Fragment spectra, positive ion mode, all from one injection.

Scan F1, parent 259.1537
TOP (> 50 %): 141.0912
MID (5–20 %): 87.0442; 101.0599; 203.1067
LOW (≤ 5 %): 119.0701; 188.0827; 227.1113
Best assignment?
Ion formula probably C13H23O5+. This ion alone may not settle the call. Retention 4.2 min.
Assigned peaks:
- 87.0442 = C4H7O2+ loss of C9H16O3
- 101.0599 = C5H9O2+ loss of C8H14O3
- 141.0912 = C8H13O2+ loss of C5H10O3

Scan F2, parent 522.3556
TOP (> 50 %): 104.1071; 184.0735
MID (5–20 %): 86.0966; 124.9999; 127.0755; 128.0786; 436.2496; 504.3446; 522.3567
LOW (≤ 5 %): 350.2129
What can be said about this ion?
Lipid: LPC 18:1 (C26H52NO7P, [M+H]+). Retention 5.2 min.
Assigned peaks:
- 86.0966 = C5H12N+
- 104.1071 = C5H14NO+
- 124.9999 = C2H6O4P+
- 127.0755 = C7H11O2+
- 184.0735 = C5H15NO4P+
- 504.3446 = C26H51NO6P+ loss of H2O
- 522.3567 = C26H53NO7P+ (precursor)

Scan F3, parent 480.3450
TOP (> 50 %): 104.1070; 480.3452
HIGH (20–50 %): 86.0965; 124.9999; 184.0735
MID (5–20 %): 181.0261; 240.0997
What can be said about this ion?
Ion formula C24H51NO6P+; adduct and structure open. Class: Glycerophospholipids. Retention 5.2 min.
Assigned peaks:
- 86.0965 = C5H12N+
- 104.1070 = C5H14NO+
- 124.9999 = C2H6O4P+
- 181.0261 = C5H10O5P+
- 184.0735 = C5H15NO4P+
- 240.0997 = C8H19NO5P+
- 480.3452 = C24H51NO6P+ (precursor)

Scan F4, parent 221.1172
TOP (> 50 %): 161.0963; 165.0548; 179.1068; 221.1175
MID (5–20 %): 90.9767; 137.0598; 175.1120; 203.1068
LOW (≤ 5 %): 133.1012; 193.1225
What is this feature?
Ion formula C13H17O3+; adduct and structure open. Retention 5.2 min.
Assigned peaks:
- 137.0598 = C8H9O2+ loss of C5H8O
- 161.0963 = C11H13O+ loss of C2H4O2
- 165.0548 = C9H9O3+ loss of C4H8
- 175.1120 = C12H15O+ loss of CH2O2
- 179.1068 = C11H15O2+ loss of C2H2O
- 193.1225 = C12H17O2+ loss of CO
- 203.1068 = C13H15O2+ loss of H2O
- 221.1175 = C13H17O3+ (precursor)

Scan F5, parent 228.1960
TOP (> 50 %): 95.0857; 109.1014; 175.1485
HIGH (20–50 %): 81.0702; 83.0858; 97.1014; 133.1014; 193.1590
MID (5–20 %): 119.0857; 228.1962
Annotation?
Ion formula C13H26NO2+; adduct and structure open. Class: Fatty Acyls. Retention 3.8 min.
Assigned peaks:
- 81.0702 = C6H9+ loss of C7H17NO2
- 83.0858 = C6H11+ loss of C7H15NO2
- 95.0857 = C7H11+ loss of C6H15NO2
- 97.1014 = C7H13+ loss of C6H13NO2
- 109.1014 = C8H13+ loss of C5H13NO2
- 119.0857 = C9H11+ loss of C4H15NO2
- 133.1014 = C10H13+ loss of C3H13NO2
- 175.1485 = C13H19+ loss of 2 H2O + NH3
- 193.1590 = C13H21O+ loss of H2O + NH3
- 228.1962 = C13H26NO2+ (precursor)

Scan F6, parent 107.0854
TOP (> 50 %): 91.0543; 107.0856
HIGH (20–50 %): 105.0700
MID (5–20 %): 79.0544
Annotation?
Ion formula C8H11+; adduct and structure open. Retention 4.5 min.
Ranked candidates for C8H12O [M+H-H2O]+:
- 2,5-dimethylcyclohexa-2,4-dien-1-ol, CC1=CC=C(C)C(O)C1: 7%
- 1,5-dimethylcyclohexa-2,4-dien-1-ol, CC1=CC=CC(C)(O)C1: 6%
- 1,4-dimethylcyclohexa-2,4-dien-1-ol, CC1=CCC(C)(O)C=C1: 5%
- not listed: 82%
Assigned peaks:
- 79.0544 = C6H7+ loss of C2H4
- 91.0543 = C7H7+ loss of CH4
- 107.0856 = C8H11+ (precursor)

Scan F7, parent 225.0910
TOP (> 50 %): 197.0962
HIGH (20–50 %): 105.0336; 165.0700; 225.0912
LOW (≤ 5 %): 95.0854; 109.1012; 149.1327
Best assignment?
Ion formula C15H13O2+; adduct and structure open. Retention 4.6 min.
Assigned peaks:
- 105.0336 = C7H5O+ loss of C8H8O
- 165.0700 = C13H9+ loss of C2H4O2
- 197.0962 = C14H13O+ loss of CO
- 225.0912 = C15H13O2+ (precursor)

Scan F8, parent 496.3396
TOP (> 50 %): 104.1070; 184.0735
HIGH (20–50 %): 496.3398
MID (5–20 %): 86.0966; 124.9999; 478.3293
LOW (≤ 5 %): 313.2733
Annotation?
[M+H]+ of LPC 16:0, C24H50NO7P (rule-based lipid annotation). Retention 5.0 min.
Assigned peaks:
- 86.0966 = C5H12N+
- 104.1070 = C5H14NO+
- 124.9999 = C2H6O4P+
- 184.0735 = C5H15NO4P+
- 478.3293 = C24H49NO6P+ loss of H2O
- 496.3398 = C24H51NO7P+ (precursor)

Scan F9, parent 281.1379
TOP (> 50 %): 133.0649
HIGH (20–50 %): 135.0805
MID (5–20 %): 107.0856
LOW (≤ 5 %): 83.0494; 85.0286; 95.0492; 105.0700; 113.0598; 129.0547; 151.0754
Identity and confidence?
Ion formula C15H21O5+; adduct and structure open. Retention 4.7 min.
Assigned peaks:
- 107.0856 = C8H11+ loss of C7H10O5
- 113.0598 = C6H9O2+ loss of C9H12O3
- 133.0649 = C9H9O+ loss of C6H12O4
- 135.0805 = C9H11O+ loss of C6H10O4

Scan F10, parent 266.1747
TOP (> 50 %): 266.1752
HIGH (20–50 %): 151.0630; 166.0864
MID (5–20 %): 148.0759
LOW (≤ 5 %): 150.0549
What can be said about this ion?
Ion C15H24NO3+, likely [M+H]+ of C15H23NO3; structure open. Class: Benzene and substituted derivatives. Retention 5.0 min.
Ranked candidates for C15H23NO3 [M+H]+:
- 2-butoxyethyl 4-(dimethylamino)benzoate, CCCCOCCOC(=O)c1ccc(N(C)C)cc1: 46%
- 6-hydroxyhexyl 4-(dimethylamino)benzoate, CN(C)c1ccc(C(=O)OCCCCCCO)cc1: 23%
- not listed: 31%
Assigned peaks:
- 148.0759 = C9H10NO+ loss of C6H14O2
- 151.0630 = C8H9NO2+•
- 166.0864 = C9H12NO2+ loss of C6H12O
- 266.1752 = C15H24NO3+ (precursor)

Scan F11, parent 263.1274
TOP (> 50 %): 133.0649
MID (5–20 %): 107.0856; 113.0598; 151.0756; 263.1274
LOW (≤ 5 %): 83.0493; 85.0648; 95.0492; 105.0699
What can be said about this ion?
Ion formula C15H19O4+; adduct and structure open. Retention 4.8 min.
Assigned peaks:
- 83.0493 = C5H7O+ loss of C10H12O3
- 95.0492 = C6H7O+ loss of C9H12O3
- 107.0856 = C8H11+ loss of C7H8O4
- 113.0598 = C6H9O2+ loss of C9H10O2
- 133.0649 = C9H9O+ loss of C6H10O3
- 151.0756 = C9H11O2+ loss of C6H8O2
- 263.1274 = C15H19O4+ (precursor)

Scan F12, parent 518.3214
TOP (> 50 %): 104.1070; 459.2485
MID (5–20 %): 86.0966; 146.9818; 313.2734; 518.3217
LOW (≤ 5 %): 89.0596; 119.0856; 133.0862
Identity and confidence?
[M+Na]+ of LPC 16:0, C24H50NO7P; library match, given at the level the spectrum supports. Branching and the place of the chain on the backbone are not determined. Retention 5.0 min.
Assigned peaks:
- 86.0966 = C5H12N+
- 104.1070 = C5H14NO+
- 146.9818 = C2H5NaO4P+
- 313.2734 = C19H37O3+
- 459.2485 = C21H41NaO7P+ loss of C3H9N
- 518.3217 = C24H50NNaO7P+ (precursor)

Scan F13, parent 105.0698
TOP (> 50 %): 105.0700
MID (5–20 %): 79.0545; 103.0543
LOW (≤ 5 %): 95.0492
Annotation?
Ion formula C8H9+; adduct and structure open. Retention 4.8 min.
Assigned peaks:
- 79.0545 = C6H7+ loss of C2H2
- 105.0700 = C8H9+ (precursor)

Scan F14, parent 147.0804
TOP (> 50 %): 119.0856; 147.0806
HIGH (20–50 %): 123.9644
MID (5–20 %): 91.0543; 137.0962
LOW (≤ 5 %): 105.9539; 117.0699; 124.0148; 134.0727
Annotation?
Ion formula C10H11O+; adduct and structure open. Retention 5.0 min.
Assigned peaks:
- 91.0543 = C7H7+ loss of C3H4O
- 117.0699 = C9H9+ loss of CH2O
- 119.0856 = C9H11+ loss of CO
- 147.0806 = C10H11O+ (precursor)

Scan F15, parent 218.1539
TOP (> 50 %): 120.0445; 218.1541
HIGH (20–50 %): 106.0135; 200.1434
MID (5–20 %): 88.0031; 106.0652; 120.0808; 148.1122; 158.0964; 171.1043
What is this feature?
Ion formula C14H20NO+; adduct and structure open. Retention 4.4 min.
Assigned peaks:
- 106.0652 = C7H8N+ loss of C7H12O
- 120.0445 = C7H6NO+ loss of C7H14
- 120.0808 = C8H10N+ loss of C6H10O
- 148.1122 = C10H14N+ loss of C4H6O
- 158.0964 = C11H12N+ loss of C3H8O
- 171.1043 = C12H13N+•
- 200.1434 = C14H18N+ loss of H2O
- 218.1541 = C14H20NO+ (precursor)

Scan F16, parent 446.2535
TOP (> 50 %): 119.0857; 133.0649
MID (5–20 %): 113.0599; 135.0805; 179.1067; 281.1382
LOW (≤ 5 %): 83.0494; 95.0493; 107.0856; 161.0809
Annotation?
Ion C25H36NO6+, likely [M+NH4]+ of C25H32O6; structure open. Retention 4.9 min.
Ranked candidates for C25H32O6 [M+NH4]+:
- Cc1ccc(C2OC3COC(c4ccc(C(C)C)cc4)OC3C(C(O)CO)O2)cc1C: 19%
- Cc1ccc(C2OCC3OC(c4ccc(C(C)C)cc4)OC(C(O)CO)C3O2)cc1C: 10%
- Cc1ccc(C2OC(C(O)CO)C3OC(c4ccc(C)c(C)c4)OC(C)C3O2)cc1C: 5%
- not listed: 66%
Assigned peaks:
- 113.0599 = C6H9O2+
- 119.0857 = C9H11+
- 133.0649 = C9H9O+
- 135.0805 = C9H11O+
- 179.1067 = C11H15O2+
- 281.1382 = C15H21O5+ loss of C10H15NO

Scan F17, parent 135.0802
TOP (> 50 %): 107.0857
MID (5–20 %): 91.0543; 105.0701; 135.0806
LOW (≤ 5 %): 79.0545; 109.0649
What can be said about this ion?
Ion formula C9H11O+; adduct and structure open. Class: Benzene and substituted derivatives. Retention 4.6 min.
Assigned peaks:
- 91.0543 = C7H7+ loss of C2H4O
- 105.0701 = C8H9+ loss of CH2O
- 107.0857 = C8H11+ loss of CO
- 109.0649 = C7H9O+ loss of C2H2
- 135.0806 = C9H11O+ (precursor)

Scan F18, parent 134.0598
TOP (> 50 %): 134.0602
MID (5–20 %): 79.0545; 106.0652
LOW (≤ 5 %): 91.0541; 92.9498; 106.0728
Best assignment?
Ion C8H8NO+, likely [M+H]+ of C8H7NO; structure open. Retention 4.3 min.
Ranked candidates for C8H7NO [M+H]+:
- 2-Oxindole, O=C1Cc2ccccc2N1: 36%
- 1,5-dihydrocyclopenta[b]pyridin-4-one, O=c1cc[nH]c2c1CC=C2: 5%
- not listed: 59%
Assigned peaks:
- 79.0545 = C6H7+ loss of C2HNO
- 91.0541 = C7H7+ loss of HNCO
- 106.0652 = C7H8N+ loss of CO
- 134.0602 = C8H8NO+ (precursor)

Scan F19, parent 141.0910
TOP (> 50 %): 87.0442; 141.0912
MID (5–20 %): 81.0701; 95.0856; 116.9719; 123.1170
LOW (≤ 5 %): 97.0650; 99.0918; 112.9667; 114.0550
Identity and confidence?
Ion formula C8H13O2+; adduct and structure open. Possibly formed in the source. Retention 4.2 min.
Assigned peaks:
- 81.0701 = C6H9+ loss of C2H4O2
- 87.0442 = C4H7O2+ loss of C4H6
- 95.0856 = C7H11+ loss of CH2O2
- 141.0912 = C8H13O2+ (precursor)

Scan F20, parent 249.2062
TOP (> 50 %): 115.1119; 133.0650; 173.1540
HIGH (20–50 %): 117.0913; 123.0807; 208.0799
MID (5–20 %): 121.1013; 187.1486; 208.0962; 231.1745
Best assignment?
Ion C13H29O4+, likely [M+H]+ of C13H28O4; structure open. Class: Organooxygen compounds. Retention 3.8 min.
Ranked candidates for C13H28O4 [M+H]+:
- Tri(propylene glycol) butyl ether, CCCCOCC(C)OCC(C)OCC(C)O: 18%
- 2-[2-(2-butoxypropoxy)propoxy]propan-1-ol, CCCCOC(C)COC(C)COC(C)CO: 5%
- 3-[3-(3-butoxypropoxy)propoxy]propan-1-ol, CCCCOCCCOCCCOCCCO: 4%
- not listed: 73%
Assigned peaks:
- 115.1119 = C7H15O+ loss of C6H14O3
- 117.0913 = C6H13O2+ loss of C7H16O2
- 121.1013 = C9H13+ loss of C4H16O4
- 123.0807 = C8H11O+ loss of C5H18O3
- 173.1540 = C10H21O2+ loss of C3H8O2

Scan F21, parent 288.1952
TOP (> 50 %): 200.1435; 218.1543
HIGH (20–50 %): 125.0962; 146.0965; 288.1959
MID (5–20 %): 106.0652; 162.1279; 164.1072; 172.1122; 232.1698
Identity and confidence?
Ion formula C18H26NO2+; adduct and structure open. Retention 4.5 min.
Assigned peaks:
- 106.0652 = C7H8N+ loss of C11H18O2
- 125.0962 = C8H13O+ loss of C10H13NO
- 146.0965 = C10H12N+ loss of C8H14O2
- 162.1279 = C11H16N+ loss of C7H10O2
- 164.1072 = C10H14NO+ loss of C8H12O
- 172.1122 = C12H14N+ loss of C6H12O2
- 200.1435 = C14H18N+ loss of C4H8O2
- 218.1543 = C14H20NO+ loss of C4H6O
- 232.1698 = C15H22NO+ loss of C3H4O
- 288.1959 = C18H26NO2+ (precursor)

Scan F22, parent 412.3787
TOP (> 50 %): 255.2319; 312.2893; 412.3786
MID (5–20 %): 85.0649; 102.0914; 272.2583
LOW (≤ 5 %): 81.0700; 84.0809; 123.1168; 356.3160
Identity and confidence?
Ion C25H50NO3+, likely [M+H]+ of C25H49NO3; structure open. Class: Fatty Acyls. Retention 5.2 min.
Ranked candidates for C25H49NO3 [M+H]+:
- CCCCCCCCCCCCCC(=O)OCCN1C(C)(C)CC(O)CC1(C)C (in silico): 18%
- not listed: 82%
Assigned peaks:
- 84.0809 = C5H10N+
- 85.0649 = C5H9O+
- 102.0914 = C5H12NO+
- 123.1168 = C9H15+
- 255.2319 = C16H31O2+ loss of C9H19NO
- 272.2583 = C16H34NO2+ loss of C9H16O
- 312.2893 = C19H38NO2+ loss of C6H12O
- 412.3786 = C25H50NO3+ (precursor)

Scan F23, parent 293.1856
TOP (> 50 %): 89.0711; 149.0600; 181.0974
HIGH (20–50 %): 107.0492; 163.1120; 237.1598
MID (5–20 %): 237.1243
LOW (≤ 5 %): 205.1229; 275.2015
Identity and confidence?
Ion C16H25N2O3+, likely [M+H]+ of C16H24N2O3; structure open. Retention 4.2 min.
Ranked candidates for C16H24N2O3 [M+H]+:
- CCC(=O)NNC(=O)CCc1ccc(O)c(C(C)(C)C)c1 (in silico): 19%
- not listed: 81%
Assigned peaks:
- 89.0711 = C3H9N2O+
- 107.0492 = C7H7O+ loss of C9H18N2O2
- 149.0600 = C9H9O2+ loss of C7H16N2O
- 163.1120 = C11H15O+ loss of C5H10N2O2
- 181.0974 = C9H13N2O2+ loss of C7H12O
- 237.1243 = C12H17N2O3+ loss of C4H8
- 237.1598 = C13H21N2O2+ loss of C3H4O

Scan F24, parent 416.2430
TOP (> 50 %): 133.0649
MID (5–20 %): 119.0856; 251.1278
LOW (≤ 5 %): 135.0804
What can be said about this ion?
Ion formula C24H34NO5+; adduct and structure open. Retention 5.1 min.
Assigned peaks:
- 119.0856 = C9H11+
- 133.0649 = C9H9O+
- 251.1278 = C14H19O4+ loss of C10H15NO

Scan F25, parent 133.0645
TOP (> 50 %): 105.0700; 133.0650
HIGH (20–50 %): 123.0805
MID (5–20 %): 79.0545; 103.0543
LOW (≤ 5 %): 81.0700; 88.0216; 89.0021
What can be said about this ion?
Ion formula C9H9O+; adduct and structure open. Retention 4.6 min.
Assigned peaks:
- 79.0545 = C6H7+ loss of C3H2O
- 103.0543 = C8H7+ loss of CH2O
- 105.0700 = C8H9+ loss of CO
- 133.0650 = C9H9O+ (precursor)

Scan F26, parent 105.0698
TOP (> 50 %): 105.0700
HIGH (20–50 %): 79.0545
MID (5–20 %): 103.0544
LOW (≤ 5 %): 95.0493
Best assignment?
Ion formula C8H9+; adduct and structure open. Retention 5.1 min.
Assigned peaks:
- 79.0545 = C6H7+ loss of C2H2
- 105.0700 = C8H9+ (precursor)

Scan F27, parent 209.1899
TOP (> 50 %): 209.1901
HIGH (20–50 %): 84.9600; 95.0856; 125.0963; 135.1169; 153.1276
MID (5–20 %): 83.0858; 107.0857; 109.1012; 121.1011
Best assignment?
Ion formula C14H25O+; adduct and structure open. Retention 4.3 min.
Assigned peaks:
- 83.0858 = C6H11+ loss of C8H14O
- 95.0856 = C7H11+ loss of C7H14O
- 107.0857 = C8H11+ loss of C6H14O
- 109.1012 = C8H13+ loss of C6H12O
- 121.1011 = C9H13+ loss of C5H12O
- 125.0963 = C8H13O+ loss of C6H12
- 135.1169 = C10H15+ loss of C4H10O
- 153.1276 = C10H17O+ loss of C4H8
- 209.1901 = C14H25O+ (precursor)

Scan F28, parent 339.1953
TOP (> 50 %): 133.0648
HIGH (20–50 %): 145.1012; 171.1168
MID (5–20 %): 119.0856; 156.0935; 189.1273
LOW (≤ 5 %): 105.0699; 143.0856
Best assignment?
Ion formula C22H27O3+; adduct and structure open. Class: Benzene and substituted derivatives. Retention 4.6 min.
Assigned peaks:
- 119.0856 = C9H11+
- 133.0648 = C9H9O+
- 143.0856 = C11H11+ loss of C11H16O3
- 145.1012 = C11H13+ loss of C11H14O3
- 156.0935 = C12H12+•
- 171.1168 = C13H15+ loss of C9H12O3
- 189.1273 = C13H17O+ loss of C9H10O2

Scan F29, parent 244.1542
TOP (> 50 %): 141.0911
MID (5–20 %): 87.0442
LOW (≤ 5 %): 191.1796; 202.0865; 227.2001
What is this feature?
Ion C12H22NO4+, likely [M+NH4]+ of C12H18O4; structure open. Class: Carboxylic acids and derivatives. Retention 4.6 min.
Ranked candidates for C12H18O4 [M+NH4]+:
- 1,3-Butyleneglycol dimethacrylate, C=C(C)C(=O)OCCC(C)OC(=O)C(=C)C: 38%
- Butane-1,4-diyl bis(2-methylprop-2-enoate), C=C(C)C(=O)OCCCCOC(=O)C(=C)C: 17%
- not listed: 45%
Assigned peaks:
- 87.0442 = C4H7O2+ loss of C8H15NO2
- 141.0911 = C8H13O2+ loss of C4H9NO2

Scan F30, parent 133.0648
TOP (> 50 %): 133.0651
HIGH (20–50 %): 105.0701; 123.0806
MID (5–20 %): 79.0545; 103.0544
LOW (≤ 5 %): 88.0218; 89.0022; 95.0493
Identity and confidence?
Ion formula C9H9O+; adduct and structure open. Class: Benzene and substituted derivatives. Retention 4.1 min.
Assigned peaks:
- 79.0545 = C6H7+ loss of C3H2O
- 103.0544 = C8H7+ loss of CH2O
- 105.0701 = C8H9+ loss of CO
- 133.0651 = C9H9O+ (precursor)

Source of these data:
Organism: Homo sapiens
MS platform: Q Exactive
Clinical group: no disease reported
Method: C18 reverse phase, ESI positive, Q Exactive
Extract: methanol-water (1:1)
Material: tooth powder
Project: phase2 1000 teeth
MassIVE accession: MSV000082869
